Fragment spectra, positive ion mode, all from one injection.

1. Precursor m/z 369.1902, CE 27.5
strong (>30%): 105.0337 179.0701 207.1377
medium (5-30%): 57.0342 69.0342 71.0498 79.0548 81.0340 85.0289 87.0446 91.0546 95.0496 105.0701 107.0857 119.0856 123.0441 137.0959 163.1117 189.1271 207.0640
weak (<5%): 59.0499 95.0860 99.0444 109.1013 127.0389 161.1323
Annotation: Ion formula C19H29O7+; adduct and structure open. Confidence 0.91.
Peak assignments: m/z 57.0342 C3H5O+ | m/z 59.0499 C3H7O+ | m/z 69.0342 C4H5O+ | m/z 71.0498 C4H7O+ | m/z 79.0548 C6H7+ | m/z 81.0340 C5H5O+ | m/z 85.0289 C4H5O2+ | m/z 87.0446 C4H7O2+ | m/z 91.0546 C7H7+ | m/z 95.0496 C6H7O+ | m/z 95.0860 C7H11+ | m/z 99.0444 C5H7O2+ | m/z 105.0337 C7H5O+ | m/z 105.0701 C8H9+ | m/z 107.0857 C8H11+ | m/z 109.1013 C8H13+ | m/z 119.0856 C9H11+ | m/z 123.0441 C7H7O2+ | m/z 127.0389 C6H7O3+ | m/z 137.0959 C9H13O+ | m/z 161.1323 C12H17+ | m/z 163.1117 C11H15O+ | m/z 179.0701 C10H11O3+ loss of C9H18O4 | m/z 189.1271 C13H17O+ loss of C6H12O6 | m/z 207.1377 C13H19O2+ loss of C6H10O5

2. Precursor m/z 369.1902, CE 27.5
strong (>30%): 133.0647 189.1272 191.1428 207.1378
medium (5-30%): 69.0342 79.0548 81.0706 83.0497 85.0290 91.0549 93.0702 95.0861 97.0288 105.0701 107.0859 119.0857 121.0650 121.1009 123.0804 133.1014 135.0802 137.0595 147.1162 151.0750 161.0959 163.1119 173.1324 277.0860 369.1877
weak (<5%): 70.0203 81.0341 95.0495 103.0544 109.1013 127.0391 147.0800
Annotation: Ion formula C19H29O7+; adduct and structure open. Confidence 0.93.
Peak assignments: m/z 69.0342 C4H5O+ | m/z 79.0548 C6H7+ | m/z 81.0341 C5H5O+ | m/z 81.0706 C6H9+ | m/z 83.0497 C5H7O+ | m/z 85.0290 C4H5O2+ | m/z 91.0549 C7H7+ | m/z 93.0702 C7H9+ | m/z 95.0495 C6H7O+ | m/z 95.0861 C7H11+ | m/z 97.0288 C5H5O2+ | m/z 103.0544 C8H7+ | m/z 105.0701 C8H9+ | m/z 107.0859 C8H11+ | m/z 109.1013 C8H13+ | m/z 119.0857 C9H11+ | m/z 121.0650 C8H9O+ | m/z 121.1009 C9H13+ | m/z 123.0804 C8H11O+ | m/z 127.0391 C6H7O3+ | m/z 133.0647 C9H9O+ | m/z 133.1014 C10H13+ | m/z 135.0802 C9H11O+ | m/z 137.0595 C8H9O2+ | m/z 147.0800 C10H11O+ | m/z 147.1162 C11H15+ | m/z 151.0750 C9H11O2+ | m/z 161.0959 C11H13O+ | m/z 163.1119 C11H15O+ | m/z 173.1324 C13H17+ loss of C6H12O7 | m/z 189.1272 C13H17O+ loss of C6H12O6 | m/z 191.1428 C13H19O+ loss of C6H10O6 | m/z 207.1378 C13H19O2+ loss of C6H10O5 | m/z 369.1877 C19H29O7+ (precursor)

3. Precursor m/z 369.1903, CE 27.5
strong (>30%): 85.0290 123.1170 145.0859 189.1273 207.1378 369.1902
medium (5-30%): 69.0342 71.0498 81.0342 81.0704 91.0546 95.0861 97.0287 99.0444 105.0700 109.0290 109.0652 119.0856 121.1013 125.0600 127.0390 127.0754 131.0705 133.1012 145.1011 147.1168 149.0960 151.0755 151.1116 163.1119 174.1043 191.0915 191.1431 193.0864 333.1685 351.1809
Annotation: Ion formula C19H29O7+; adduct and structure open. Confidence 0.99.
Peak assignments: m/z 69.0342 C4H5O+ | m/z 71.0498 C4H7O+ | m/z 81.0342 C5H5O+ | m/z 81.0704 C6H9+ | m/z 85.0290 C4H5O2+ | m/z 91.0546 C7H7+ | m/z 95.0861 C7H11+ | m/z 97.0287 C5H5O2+ | m/z 99.0444 C5H7O2+ | m/z 105.0700 C8H9+ | m/z 109.0290 C6H5O2+ | m/z 109.0652 C7H9O+ | m/z 119.0856 C9H11+ | m/z 121.1013 C9H13+ | m/z 123.1170 C9H15+ | m/z 125.0600 C7H9O2+ | m/z 127.0390 C6H7O3+ | m/z 127.0754 C7H11O2+ | m/z 131.0705 C6H11O3+ | m/z 133.1012 C10H13+ | m/z 145.0859 C7H13O3+ | m/z 145.1011 C11H13+ | m/z 147.1168 C11H15+ | m/z 149.0960 C10H13O+ | m/z 151.0755 C9H11O2+ | m/z 151.1116 C10H15O+ | m/z 163.1119 C11H15O+ | m/z 174.1043 C12H14O+• | m/z 189.1273 C13H17O+ loss of C6H12O6 | m/z 191.0915 C8H15O5+ loss of C11H14O2 | m/z 191.1431 C13H19O+ loss of C6H10O6 | m/z 193.0864 C11H13O3+ loss of C8H16O4 | m/z 207.1378 C13H19O2+ loss of C6H10O5 | m/z 351.1809 C19H27O6+ loss of H2O | m/z 369.1902 C19H29O7+ (precursor)

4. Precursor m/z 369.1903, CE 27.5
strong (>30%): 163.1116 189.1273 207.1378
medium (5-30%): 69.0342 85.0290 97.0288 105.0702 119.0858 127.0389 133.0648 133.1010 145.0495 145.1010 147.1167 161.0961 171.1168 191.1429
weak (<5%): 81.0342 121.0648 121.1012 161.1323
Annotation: Ion formula C19H29O7+; adduct and structure open. Confidence 0.99.
Peak assignments: m/z 69.0342 C4H5O+ | m/z 81.0342 C5H5O+ | m/z 85.0290 C4H5O2+ | m/z 97.0288 C5H5O2+ | m/z 105.0702 C8H9+ | m/z 119.0858 C9H11+ | m/z 121.0648 C8H9O+ | m/z 121.1012 C9H13+ | m/z 127.0389 C6H7O3+ | m/z 133.0648 C9H9O+ | m/z 133.1010 C10H13+ | m/z 145.0495 C6H9O4+ | m/z 145.1010 C11H13+ | m/z 147.1167 C11H15+ | m/z 161.0961 C11H13O+ | m/z 161.1323 C12H17+ | m/z 163.1116 C11H15O+ | m/z 171.1168 C13H15+ loss of C6H14O7 | m/z 189.1273 C13H17O+ loss of C6H12O6 | m/z 191.1429 C13H19O+ loss of C6H10O6 | m/z 207.1378 C13H19O2+ loss of C6H10O5

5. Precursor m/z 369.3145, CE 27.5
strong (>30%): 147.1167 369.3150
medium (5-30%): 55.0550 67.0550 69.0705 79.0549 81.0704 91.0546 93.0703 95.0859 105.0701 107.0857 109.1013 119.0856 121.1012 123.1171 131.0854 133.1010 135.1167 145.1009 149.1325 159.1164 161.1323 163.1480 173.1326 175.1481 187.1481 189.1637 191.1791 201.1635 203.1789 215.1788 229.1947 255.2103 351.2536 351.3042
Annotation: Level 3: related to the [M+H-2H2O]+ ion of Protopanaxadiol, CC(C)=CCCC(C)(O)C1CCC2(C)C1C(O)CC1C3(C)CCC(O)C(C)(C)C3CCC12C, with -C4H8 (-56.0626 Da). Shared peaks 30, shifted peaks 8. Ion formula C26H41O+. Treat the relationship as a lead only.
Peak assignments: m/z 55.0550 C4H7+ | m/z 67.0550 C5H7+ | m/z 69.0705 C5H9+ | m/z 79.0549 C6H7+ | m/z 81.0704 C6H9+ | m/z 91.0546 C7H7+ | m/z 93.0703 C7H9+ | m/z 95.0859 C7H11+ | m/z 105.0701 C8H9+ | m/z 107.0857 C8H11+ | m/z 109.1013 C8H13+ | m/z 119.0856 C9H11+ | m/z 121.1012 C9H13+ | m/z 123.1171 C9H15+ | m/z 131.0854 C10H11+ | m/z 133.1010 C10H13+ | m/z 135.1167 C10H15+ | m/z 145.1009 C11H13+ | m/z 147.1167 C11H15+ | m/z 149.1325 C11H17+ | m/z 159.1164 C12H15+ | m/z 161.1323 C12H17+ | m/z 163.1480 C12H19+ | m/z 173.1326 C13H17+ loss of C13H24O | m/z 175.1481 C13H19+ loss of C13H22O | m/z 187.1481 C14H19+ loss of C12H22O | m/z 189.1637 C14H21+ loss of C12H20O | m/z 191.1791 C14H23+ loss of C12H18O | m/z 201.1635 C15H21+ loss of C11H20O | m/z 203.1789 C15H23+ loss of C11H18O | m/z 215.1788 C16H23+ loss of C10H18O | m/z 229.1947 C17H25+ loss of C9H16O | m/z 351.3042 C26H39+ loss of H2O | m/z 369.3150 C26H41O+ (precursor)

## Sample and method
Species named by the depositors: Quercus aliena var. acutiserrata
MS platform: Q Exactive
Data set: Reference metabolome of Quercus aliena var. acutiserrata, several tissues, redundant spectra removed
